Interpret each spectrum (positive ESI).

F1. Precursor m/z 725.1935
intense (above 20% of base peak) at m/z 303.0498 [C15H11O7+].
moderate (5-20%) at m/z 71.0499 [C4H7O+] 85.0290 [C4H5O2+] 115.0392 [C5H7O3+] 129.0548 [C6H9O3+] 147.0648 [C6H11O4+] 243.0856 [C11H15O6+] 261.0962 [C11H17O7+].
faint (below 5%) at m/z 83.0499 87.0447 111.0445.
ID: The ion is C32H37O19+. Eluted at 4.8 min.

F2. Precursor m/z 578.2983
intense (above 20% of base peak) at m/z 130.0652 [C9H8N+] 159.0917 [C10H11N2+] 507.2240 [C27H31N4O6+] 561.2701 [C31H37N4O6+].
moderate (5-20%) at m/z 72.0815 [C4H10N+] 132.0809 [C9H10N+] 144.0808 [C10H10N+] 170.0603 [C11H8NO+] 248.1282 [C14H18NO3+] 351.1335 [C20H19N2O4+] 368.1607 [C20H22N3O4+] 434.2075 [C25H28N3O4+] 479.2301 [C26H31N4O5+] 490.1999 [C27H28N3O6+] 544.2439 550.3029 [C30H40N5O5+] 560.2875 [C31H38N5O5+] 578.2995 [C31H40N5O6+ precursor].
ID: Likely formula C31H39N5O6 ([M+H]+, ion C31H40N5O6+). Eluted at 4.8 min.

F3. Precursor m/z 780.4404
intense (above 20% of base peak) at m/z 85.0290 [C4H5O2+] 129.0548 [C6H9O3+] 269.2265 [C20H29+] 287.2370 [C20H31O+] 305.2475 [C20H33O2+] 323.2582 [C20H35O3+].
moderate (5-20%) at m/z 71.0499 [C4H7O+] 97.0290 [C5H5O2+] 111.0444 115.0390 [C5H7O3+] 145.0499 [C6H9O4+] 147.0652 [C6H11O4+] 163.0601 163.1487 [C12H19+] 225.0759 [C11H13O5+] 243.0857 [C11H15O6+] 261.0973 279.1073 [C11H19O8+].
ID: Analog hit: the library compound | CC1OC(OC2C(CO)OC(OC3CCC4(C)C5CCC(C)(C(CO)OC6OC(CO)C(O)C(O)C6O)CC5=CCC4C3(C)C)C(O)C2O)C(O)C(O)C1O | [M+NH4]+ | delta -30.0106 | -CH2O. That gives C37H62O16 ([M+NH4]+). The scaffold is a hypothesis. Eluted at 5.3 min.

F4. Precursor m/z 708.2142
intense (above 20% of base peak) at m/z 315.0500 [C16H11O7+] 400.1029 [C20H18NO8+].
moderate (5-20%) at m/z 85.0289 [C4H5O2+] 98.0605 [C5H8NO+].
faint (below 5%) at m/z 71.0497 98.0670 181.8720 329.8435 470.2836 635.0435.
ID: Likely formula C32H37NO17 ([M+H]+, ion C32H38NO17+). Eluted at 4.7 min.

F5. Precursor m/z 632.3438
intense (above 20% of base peak) at m/z 126.1279 [C8H16N+] 130.0652 [C9H8N+] 159.0917 [C10H11N2+] 544.2440 [C31H34N3O6+] 561.2706 [C31H37N4O6+].
moderate (5-20%) at m/z 72.0813 [C4H10N+] 132.0810 [C9H10N+] 170.0599 [C11H8NO+] 171.1491 [C9H19N2O+] 184.1117 [C13H14N+] 186.1278 [C13H16N+] 194.1174 [C11H16NO2+] 265.1907 [C15H25N2O2+] 351.1337 [C20H19N2O4+] 507.2242 [C27H31N4O6+] 533.2757 [C30H37N4O5+] 615.3184 [C35H43N4O6+] 632.3452 [C35H46N5O6+ precursor].
ID: Likely formula C35H45N5O6 ([M+H]+, ion C35H46N5O6+). Eluted at 7.3 min.

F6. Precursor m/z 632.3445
intense (above 20% of base peak) at m/z 126.1279 [C8H16N+] 130.0653 [C9H8N+] 159.0919 [C10H11N2+] 544.2457 [C31H34N3O6+] 561.2704 [C31H37N4O6+].
moderate (5-20%) at m/z 132.0807 [C9H10N+] 170.0602 [C11H8NO+] 171.1488 [C9H19N2O+] 186.1269 [C13H16N+] 194.1175 [C11H16NO2+] 265.1911 [C15H25N2O2+] 336.8710 336.9101 351.1352 [C20H19N2O4+] 405.1830 [C24H25N2O4+] 507.2273 [C32H31N2O4+] 615.3207 [C35H43N4O6+] 632.3469 [C35H46N5O6+ precursor].
ID: Likely formula C35H45N5O6 ([M+H]+, ion C35H46N5O6+). Class: Carboxylic acids and derivatives. Eluted at 6.8 min.

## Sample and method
Source: Caesalpinia
Instrument: Orbitrap Fusion
Setting: botanical garden, adult live plants
Dataset: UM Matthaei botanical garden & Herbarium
